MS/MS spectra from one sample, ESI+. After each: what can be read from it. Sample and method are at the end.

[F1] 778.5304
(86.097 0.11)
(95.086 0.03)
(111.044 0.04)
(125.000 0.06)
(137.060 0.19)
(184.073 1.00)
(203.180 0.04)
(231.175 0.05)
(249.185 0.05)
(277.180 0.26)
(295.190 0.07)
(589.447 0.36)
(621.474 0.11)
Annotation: Unassigned. Eluted at 5.7 min.

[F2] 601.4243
(83.086 0.42) [C6H11+]
(93.070 0.54) [C7H9+]
(95.086 0.48) [C7H11+]
(105.070 0.61) [C8H9+]
(107.086 0.86) [C8H11+]
(109.101 0.49) [C8H13+]
(119.086 1.00) [C9H11+]
(121.101 0.69) [C9H13+]
(131.086 0.44) [C10H11+]
(133.101 0.76) [C10H13+]
(145.101 0.87) [C11H13+]
(147.117 0.40) [C11H15+]
(157.101 0.74) [C12H13+]
(159.117 0.72) [C12H15+]
(165.091 0.48) [C10H13O2+]
(171.117 0.55) [C13H15+]
(197.133 0.44) [C15H17+]
(221.153 0.80) [C14H21O2+]
Annotation: Ion formula C40H57O4+; adduct and structure open. Class: Prenol lipids. Eluted at 5.7 min.

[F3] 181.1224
(79.054 0.03)
(81.034 0.02)
(83.049 0.31) [C5H7O+ loss of C6H10O]
(93.070 0.02)
(95.049 0.10) [C6H7O+ loss of C5H10O]
(97.065 0.15) [C6H9O+ loss of C5H8O]
(107.086 0.04) [C8H11+ loss of C3H6O2]
(116.972 0.05)
(121.101 0.07) [C9H13+ loss of C2H4O2]
(125.060 0.92) [C7H9O2+ loss of C4H8]
(135.117 0.04)
(139.988 0.02)
(145.101 0.07) [C11H13+ loss of 2 H2O]
(163.112 1.00) [C11H15O+ loss of H2O]
(164.082 0.03)
(181.122 0.43) [C11H17O2+ (precursor)]
Annotation: Ion formula C11H17O2+; adduct and structure open. Eluted at 5.8 min.

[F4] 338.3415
(81.070 0.29) [C6H9+]
(83.086 0.44) [C6H11+]
(95.086 0.31) [C7H11+]
(97.101 0.32) [C7H13+]
(100.076 0.08) [C5H10NO+]
(107.085 0.10) [C8H11+]
(109.101 0.21) [C8H13+]
(111.081 0.12) [C7H11O+]
(111.117 0.21) [C8H15+]
(114.091 0.21) [C6H12NO+]
(121.101 0.21) [C9H13+]
(125.133 0.07) [C9H17+]
(135.117 0.23) [C10H15+]
(142.123 0.09) [C8H16NO+ loss of C14H28]
(254.247 0.07)
(303.306 0.32) [C22H39+ loss of H2O + NH3]
(321.315 0.45) [C22H41O+ loss of NH3]
(338.341 1.00) [C22H44NO+ (precursor)]
Annotation: Lipid FA 22:1 amide (C22H43NO, [M+H]+); chains and positions are not fixed. Eluted at 5.8 min.

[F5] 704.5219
(79.054 0.03)
(81.070 0.12) [C6H9+]
(83.086 0.03)
(85.102 0.06) [C6H13+]
(95.086 0.19) [C7H11+]
(97.101 0.02)
(109.101 0.09) [C8H13+]
(123.117 0.07) [C9H15+]
(133.101 0.03)
(169.026 0.03)
(563.509 0.03)
(575.503 1.00) [C37H67O4+ loss of CH8NO4P]
Annotation: Ion formula C38H75NO8P+; adduct and structure open. Class: Glycerophospholipids. Eluted at 5.8 min.

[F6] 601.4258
(81.070 0.36) [C6H9+]
(93.070 0.57) [C7H9+]
(105.070 0.67) [C8H9+]
(107.086 0.50) [C8H11+]
(119.086 1.00) [C9H11+]
(121.101 0.54) [C9H13+]
(131.086 0.43) [C10H11+]
(133.101 0.87) [C10H13+]
(143.086 0.37) [C11H11+]
(145.101 0.96) [C11H13+]
(147.117 0.45) [C11H15+]
(157.101 0.62) [C12H13+]
(159.117 0.63) [C12H15+]
(171.117 0.44) [C13H15+]
(173.133 0.39) [C13H17+]
(185.133 0.36) [C14H17+]
(197.133 0.34) [C15H17+]
(568.429 0.36)
Annotation: Ion formula C40H57O4+; adduct and structure open. Class: Prenol lipids. Eluted at 6.0 min.

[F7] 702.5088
(79.054 0.06) [C6H7+]
(81.070 0.18) [C6H9+]
(83.086 0.05) [C6H11+]
(85.101 0.06) [C6H13+]
(93.070 0.13) [C7H9+]
(95.085 0.18) [C7H11+]
(102.059 0.03)
(105.069 0.03)
(107.086 0.04)
(109.102 0.13) [C8H13+]
(119.085 0.03)
(121.101 0.13) [C9H13+]
(133.101 0.04)
(169.026 0.05) [C4H10O5P+]
(261.220 0.04)
(313.274 0.04)
(573.489 1.00) [C37H65O4+ loss of CH8NO4P]
(573.580 0.04)
Annotation: Ion formula C38H73NO8P+; adduct and structure open. Class: Glycerophospholipids. Eluted at 6.0 min.

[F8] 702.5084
(79.054 0.10) [C6H7+]
(81.070 0.18) [C6H9+]
(83.086 0.06) [C6H11+]
(85.101 0.07) [C6H13+]
(91.054 0.05) [C7H7+]
(93.070 0.13) [C7H9+]
(95.086 0.21) [C7H11+]
(105.070 0.05) [C8H9+]
(107.086 0.07) [C8H11+]
(109.101 0.11) [C8H13+]
(113.000 0.05) [CH6O4P+]
(121.102 0.09) [C9H13+]
(123.117 0.05) [C9H15+]
(133.102 0.04) [C10H13+]
(135.117 0.06) [C10H15+]
(169.027 0.08) [C4H10O5P+]
(313.274 0.04) [C19H37O3+]
(573.489 1.00) [C37H65O4+ loss of CH8NO4P]
Annotation: Ion formula C38H73NO8P+; adduct and structure open. Class: Glycerophospholipids. Eluted at 6.1 min.

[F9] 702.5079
(79.055 0.12) [C6H7+]
(81.070 0.23) [C6H9+]
(83.086 0.09) [C6H11+]
(85.101 0.09) [C6H13+]
(93.070 0.17) [C7H9+]
(95.086 0.21) [C7H11+]
(97.101 0.03)
(105.070 0.03)
(107.085 0.07) [C8H11+]
(109.101 0.15) [C8H13+]
(119.085 0.03)
(121.101 0.12) [C9H13+]
(131.086 0.04)
(135.117 0.06) [C10H15+]
(169.026 0.12) [C4H10O5P+]
(313.274 0.04)
(573.398 0.03)
(573.488 1.00) [C37H65O4+ loss of CH8NO4P]
Annotation: Ion formula C38H73NO8P+; adduct and structure open. Class: Glycerophospholipids. Eluted at 6.2 min.

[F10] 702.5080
(79.055 0.07) [C6H7+]
(81.070 0.14) [C6H9+]
(83.086 0.07) [C6H11+]
(85.102 0.05) [C6H13+]
(93.070 0.12) [C7H9+]
(95.086 0.18) [C7H11+]
(97.101 0.02)
(105.070 0.04) [C8H9+]
(107.086 0.08) [C8H11+]
(109.101 0.08) [C8H13+]
(119.086 0.04) [C9H11+]
(121.101 0.08) [C9H13+]
(123.117 0.04) [C9H15+]
(133.101 0.04)
(135.117 0.05) [C10H15+]
(169.026 0.08) [C4H10O5P+]
(317.249 0.03)
(573.489 1.00) [C37H65O4+ loss of CH8NO4P]
Annotation: Ion formula C38H73NO8P+; adduct and structure open. Class: Glycerophospholipids. Eluted at 6.2 min.

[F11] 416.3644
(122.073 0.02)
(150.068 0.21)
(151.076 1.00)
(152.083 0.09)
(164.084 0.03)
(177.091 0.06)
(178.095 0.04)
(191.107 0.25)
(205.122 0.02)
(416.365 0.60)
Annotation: No annotation. Eluted at 6.3 min.

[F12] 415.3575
(95.086 0.04)
(123.080 0.02)
(135.081 0.03)
(149.096 0.03)
(151.076 1.00) [C9H11O2+]
(165.091 0.06) [C10H13O2+]
(177.091 0.34) [C11H13O2+]
(191.107 0.26) [C12H15O2+]
(205.123 0.20) [C13H17O2+]
(219.139 0.03)
(415.359 0.05) [C28H47O2+ (precursor)]
Annotation: Best ion formula, uncertain: C28H47O2+. Class: Prenol lipids. Eluted at 6.3 min.

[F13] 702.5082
(79.055 0.04) [C6H7+]
(81.070 0.14) [C6H9+]
(85.101 0.03)
(91.054 0.03)
(93.070 0.14) [C7H9+]
(95.086 0.20) [C7H11+]
(97.101 0.03)
(107.086 0.04)
(109.101 0.11) [C8H13+]
(121.101 0.12) [C9H13+]
(123.117 0.03)
(131.086 0.03)
(135.117 0.10) [C10H15+]
(149.132 0.03)
(169.026 0.05) [C4H10O5P+]
(396.247 0.02)
(560.775 0.03)
(573.489 1.00) [C37H65O4+ loss of CH8NO4P]
Annotation: Ion formula C38H73NO8P+; adduct and structure open. Class: Glycerophospholipids. Eluted at 6.3 min.

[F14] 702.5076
(79.054 0.06) [C6H7+]
(81.070 0.10) [C6H9+]
(83.086 0.05) [C6H11+]
(85.101 0.06) [C6H13+]
(93.070 0.11) [C7H9+]
(95.086 0.16) [C7H11+]
(97.101 0.03)
(105.070 0.04)
(107.085 0.05) [C8H11+]
(109.101 0.10) [C8H13+]
(119.086 0.03)
(121.101 0.07) [C9H13+]
(133.101 0.03)
(135.117 0.03)
(169.026 0.07) [C4H10O5P+]
(239.238 0.03)
(313.274 0.03)
(573.488 1.00) [C37H65O4+ loss of CH8NO4P]
Annotation: Ion formula C38H73NO8P+; adduct and structure open. Class: Glycerophospholipids. Eluted at 6.4 min.

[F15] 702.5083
(79.055 0.09) [C6H7+]
(81.070 0.16) [C6H9+]
(83.086 0.06) [C6H11+]
(85.101 0.07) [C6H13+]
(93.070 0.11) [C7H9+]
(95.086 0.18) [C7H11+]
(97.101 0.03)
(105.070 0.04)
(107.085 0.04)
(109.101 0.10) [C8H13+]
(121.101 0.08) [C9H13+]
(123.117 0.04)
(133.101 0.04) [C10H13+]
(135.117 0.06) [C10H15+]
(169.026 0.07) [C4H10O5P+]
(261.221 0.04)
(313.272 0.04)
(573.488 1.00) [C37H65O4+ loss of CH8NO4P]
Annotation: Ion formula C38H73NO8P+; adduct and structure open. Class: Glycerophospholipids. Eluted at 6.5 min.

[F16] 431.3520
(81.070 0.05) [C6H9+]
(83.086 0.03)
(85.101 0.07) [C6H13+]
(95.086 0.07) [C7H11+]
(109.101 0.03)
(151.076 0.21) [C9H11O2+]
(161.061 0.03)
(165.055 0.09) [C9H9O3+]
(165.091 0.12) [C10H13O2+]
(167.070 1.00) [C9H11O3+]
(177.091 0.07) [C11H13O2+]
(179.070 0.07) [C10H11O3+]
(189.091 0.10) [C12H13O2+]
(193.086 0.15) [C11H13O3+]
(203.107 0.08) [C13H15O2+]
(207.102 0.18) [C12H15O3+]
(221.118 0.07) [C13H17O3+]
(431.351 0.34) [C28H47O3+ (precursor)]
Annotation: Ion formula C28H47O3+; adduct and structure open. Eluted at 6.5 min.

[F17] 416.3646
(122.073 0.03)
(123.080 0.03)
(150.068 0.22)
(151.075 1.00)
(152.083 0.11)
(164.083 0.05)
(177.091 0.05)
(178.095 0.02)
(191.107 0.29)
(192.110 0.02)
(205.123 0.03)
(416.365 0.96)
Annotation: Unassigned. Eluted at 6.7 min.

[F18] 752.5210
(79.055 0.24) [C6H7+]
(81.070 0.30) [C6H9+]
(93.070 0.27) [C7H9+]
(95.086 0.08) [C7H11+]
(119.086 0.06) [C9H11+]
(121.101 0.13) [C9H13+]
(135.117 0.06) [C10H15+]
(162.179 0.05)
(169.027 0.11) [C4H10O5P+]
(184.073 0.08) [C5H15NO4P+]
(336.339 0.06)
(570.383 0.07)
(595.473 1.00) [C39H63O4+ loss of C3H12NO4P]
(634.011 0.06)
Annotation: Ion formula C42H75NO8P+; adduct and structure open. Eluted at 6.7 min.

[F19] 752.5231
(79.054 0.11) [C6H7+]
(81.070 0.11) [C6H9+]
(93.070 0.23) [C7H9+]
(95.085 0.19) [C7H11+]
(105.070 0.06) [C8H9+]
(107.086 0.08) [C8H11+]
(109.101 0.05) [C8H13+]
(121.101 0.11) [C9H13+]
(133.101 0.05) [C10H13+]
(135.117 0.05) [C10H15+]
(169.026 0.09) [C4H10O5P+]
(243.176 0.05)
(595.474 1.00) [C39H63O4+ loss of C3H12NO4P]
(657.571 0.05)
(733.842 0.06)
Annotation: Ion formula C42H75NO8P+; adduct and structure open. Eluted at 6.7 min.

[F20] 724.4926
(79.054 0.17) [C6H7+]
(81.070 0.25) [C6H9+]
(91.054 0.15) [C7H7+]
(93.070 0.31) [C7H9+]
(95.086 0.24) [C7H11+]
(105.070 0.09) [C8H9+]
(107.086 0.19) [C8H11+]
(109.101 0.11) [C8H13+]
(119.086 0.09) [C9H11+]
(121.101 0.21) [C9H13+]
(131.086 0.08) [C10H11+]
(133.101 0.09) [C10H13+]
(135.117 0.11) [C10H15+]
(145.101 0.07) [C11H13+]
(147.117 0.07) [C11H15+]
(169.026 0.09)
(261.221 0.08) [C18H29O+]
(595.473 1.00) [C35H66NO4P+•]
Annotation: Ion formula C38H72NNaO8P+; adduct and structure open. Another ion of the same compound would help confirm this. Eluted at 6.8 min.

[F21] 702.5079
(79.055 0.06) [C6H7+]
(81.070 0.14) [C6H9+]
(83.086 0.05) [C6H11+]
(85.101 0.05) [C6H13+]
(91.054 0.03)
(93.070 0.09) [C7H9+]
(95.086 0.17) [C7H11+]
(105.070 0.03)
(107.086 0.06) [C8H11+]
(109.101 0.08) [C8H13+]
(119.086 0.03)
(121.101 0.07) [C9H13+]
(123.117 0.04)
(135.117 0.04) [C10H15+]
(169.026 0.07) [C4H10O5P+]
(239.237 0.04)
(313.273 0.04)
(573.488 1.00) [C37H65O4+ loss of CH8NO4P]
Annotation: Ion formula C38H73NO8P+; adduct and structure open. Class: Glycerophospholipids. Eluted at 6.8 min.

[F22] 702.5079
(79.055 0.10) [C6H7+]
(81.070 0.19) [C6H9+]
(83.086 0.09) [C6H11+]
(85.101 0.08) [C6H13+]
(91.054 0.05) [C7H7+]
(93.070 0.13) [C7H9+]
(95.086 0.20) [C7H11+]
(105.070 0.04) [C8H9+]
(107.086 0.09) [C8H11+]
(109.101 0.11) [C8H13+]
(119.086 0.04) [C9H11+]
(121.101 0.10) [C9H13+]
(123.117 0.04)
(131.085 0.04)
(135.117 0.05) [C10H15+]
(169.026 0.06) [C4H10O5P+]
(239.237 0.03)
(573.488 1.00) [C37H65O4+ loss of CH8NO4P]
Annotation: Ion formula C38H73NO8P+; adduct and structure open. Class: Glycerophospholipids. Eluted at 6.9 min.

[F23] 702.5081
(79.054 0.09) [C6H7+]
(81.070 0.16) [C6H9+]
(83.086 0.07) [C6H11+]
(85.101 0.07) [C6H13+]
(93.070 0.12) [C7H9+]
(95.086 0.22) [C7H11+]
(105.070 0.04)
(107.085 0.08) [C8H11+]
(109.101 0.10) [C8H13+]
(119.085 0.04) [C9H11+]
(121.101 0.06) [C9H13+]
(123.117 0.06) [C9H15+]
(131.086 0.04)
(135.117 0.07) [C10H15+]
(169.026 0.11) [C4H10O5P+]
(239.238 0.04) [C16H31O+]
(313.274 0.04)
(573.488 1.00) [C37H65O4+ loss of CH8NO4P]
Annotation: Ion formula C38H73NO8P+; adduct and structure open. Class: Glycerophospholipids. Eluted at 7.0 min.

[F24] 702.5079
(79.054 0.07) [C6H7+]
(81.070 0.15) [C6H9+]
(83.086 0.06) [C6H11+]
(85.101 0.04) [C6H13+]
(91.054 0.04)
(93.070 0.09) [C7H9+]
(95.086 0.18) [C7H11+]
(97.101 0.02)
(107.086 0.06) [C8H11+]
(109.101 0.09) [C8H13+]
(119.086 0.02)
(121.101 0.09) [C9H13+]
(123.117 0.04)
(133.101 0.02)
(135.117 0.05) [C10H15+]
(169.027 0.08) [C4H10O5P+]
(261.222 0.04)
(573.488 1.00) [C37H65O4+ loss of CH8NO4P]
Annotation: Ion formula C38H73NO8P+; adduct and structure open. Class: Glycerophospholipids. Eluted at 7.1 min.

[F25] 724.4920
(79.054 0.23) [C6H7+]
(81.070 0.22) [C6H9+]
(91.054 0.10) [C7H7+]
(93.070 0.31) [C7H9+]
(95.086 0.18) [C7H11+]
(105.070 0.10) [C8H9+]
(107.086 0.21) [C8H11+]
(109.101 0.08) [C8H13+]
(119.085 0.09) [C9H11+]
(121.101 0.19) [C9H13+]
(131.086 0.07) [C10H11+]
(133.101 0.08) [C10H13+]
(135.117 0.12) [C10H15+]
(145.101 0.06) [C11H13+]
(149.132 0.06) [C11H17+]
(159.117 0.06) [C12H15+]
(169.026 0.07)
(595.472 1.00)
Annotation: Ion formula C38H72NNaO8P+; adduct and structure open. Another ion of the same compound would help confirm this. Eluted at 7.2 min.

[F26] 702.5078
(79.054 0.07) [C6H7+]
(81.070 0.13) [C6H9+]
(83.086 0.08) [C6H11+]
(85.101 0.05) [C6H13+]
(91.054 0.04)
(93.070 0.11) [C7H9+]
(95.086 0.17) [C7H11+]
(97.101 0.04)
(107.086 0.07) [C8H11+]
(109.101 0.06) [C8H13+]
(119.086 0.04) [C9H11+]
(121.101 0.08) [C9H13+]
(123.117 0.04) [C9H15+]
(135.117 0.06) [C10H15+]
(169.027 0.07) [C4H10O5P+]
(261.222 0.05) [C18H29O+]
(313.273 0.04)
(573.488 1.00) [C37H65O4+ loss of CH8NO4P]
Annotation: Ion formula C38H73NO8P+; adduct and structure open. Class: Glycerophospholipids. Eluted at 7.2 min.

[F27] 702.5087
(79.054 0.06) [C6H7+]
(81.070 0.13) [C6H9+]
(83.086 0.06) [C6H11+]
(85.101 0.05) [C6H13+]
(91.054 0.03)
(93.070 0.11) [C7H9+]
(95.086 0.13) [C7H11+]
(97.101 0.03)
(107.086 0.06) [C8H11+]
(109.101 0.08) [C8H13+]
(119.086 0.03)
(121.101 0.06) [C9H13+]
(135.117 0.05) [C10H15+]
(149.133 0.04) [C11H17+]
(169.026 0.09) [C4H10O5P+]
(239.237 0.03)
(261.222 0.03)
(573.488 1.00) [C37H65O4+ loss of CH8NO4P]
Annotation: Ion formula C38H73NO8P+; adduct and structure open. Class: Glycerophospholipids. Eluted at 7.3 min.

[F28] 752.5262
(79.054 0.13) [C6H7+]
(81.070 0.14) [C6H9+]
(93.070 0.38) [C7H9+]
(95.086 0.12) [C7H11+]
(105.070 0.09) [C8H9+]
(107.085 0.14) [C8H11+]
(121.101 0.14) [C9H13+]
(125.951 0.06)
(135.117 0.11) [C10H15+]
(169.026 0.06) [C4H10O5P+]
(335.256 0.10)
(424.694 0.07)
(595.475 1.00) [C35H66NO4P+•]
Annotation: Ion formula C42H75NO8P+; adduct and structure open. Eluted at 7.3 min.
Structure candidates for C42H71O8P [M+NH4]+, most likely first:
CCC=CCC=CCC=CCCCCCCCC(=O)OCC(COP(=O)(O)OCCC)OC(=O)CCCCCCCC=CCC=CCC=CCC 30%
something else 70%

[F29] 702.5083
(79.055 0.06) [C6H7+]
(81.070 0.14) [C6H9+]
(83.086 0.07) [C6H11+]
(85.101 0.04) [C6H13+]
(91.054 0.04)
(93.070 0.10) [C7H9+]
(95.086 0.23) [C7H11+]
(107.086 0.09) [C8H11+]
(109.101 0.07) [C8H13+]
(121.101 0.10) [C9H13+]
(123.117 0.02)
(135.117 0.06) [C10H15+]
(147.116 0.02)
(149.133 0.02)
(169.026 0.09) [C4H10O5P+]
(239.237 0.02)
(313.273 0.04)
(573.488 1.00) [C37H65O4+ loss of CH8NO4P]
Annotation: Ion formula C38H73NO8P+; adduct and structure open. Class: Glycerophospholipids. Eluted at 7.4 min.

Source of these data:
Organism or sample type: Cucumis melo
Acquired on: Q Exactive
Material: leaf 2
Treatment: uninoculated control
Project: bacterized plants
MassIVE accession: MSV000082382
